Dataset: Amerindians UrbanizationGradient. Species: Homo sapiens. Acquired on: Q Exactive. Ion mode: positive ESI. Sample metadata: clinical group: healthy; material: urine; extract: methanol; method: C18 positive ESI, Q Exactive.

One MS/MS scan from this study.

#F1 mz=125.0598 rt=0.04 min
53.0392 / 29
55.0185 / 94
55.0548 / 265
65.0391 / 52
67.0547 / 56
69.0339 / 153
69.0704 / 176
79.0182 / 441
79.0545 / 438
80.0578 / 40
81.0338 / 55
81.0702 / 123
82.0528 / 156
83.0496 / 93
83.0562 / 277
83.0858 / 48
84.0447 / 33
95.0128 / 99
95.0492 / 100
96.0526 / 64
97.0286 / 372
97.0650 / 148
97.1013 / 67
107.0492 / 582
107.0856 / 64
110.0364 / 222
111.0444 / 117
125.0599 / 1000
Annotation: C7H9O2+; most likely C7H8O2 as [M+H]+. No structure assigned.
Peaks:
  53.0392 C4H5+ (C3H4O2 lost)
  55.0185 C3H3O+ (C4H6O lost)
  55.0548 C4H7+ (C3H2O2 lost)
  65.0391 C5H5+ (C2H4O2 lost)
  67.0547 C5H7+ (C2H2O2 lost)
  69.0339 C4H5O+ (C3H4O lost)
  69.0704 C5H9+ (C2O2 lost)
  79.0182 C5H3O+ (C2H6O lost)
  79.0545 C6H7+ (CH2O2 lost)
  81.0338 C5H5O+ (C2H4O lost)
  81.0702 C6H9+ (CO2 lost)
  83.0496 C5H7O+ (C2H2O lost)
  95.0128 C5H3O2+ (C2H6 lost)
  95.0492 C6H7O+ (CH2O lost)
  97.0286 C5H5O2+ (C2H4 lost)
  97.0650 C6H9O+ (CO lost)
  107.0492 C7H7O+ (H2O lost)
  110.0364 C6H6O2+•
  111.0444 C6H7O2+ (CH2 lost)
  125.0599 C7H9O2+ (precursor)
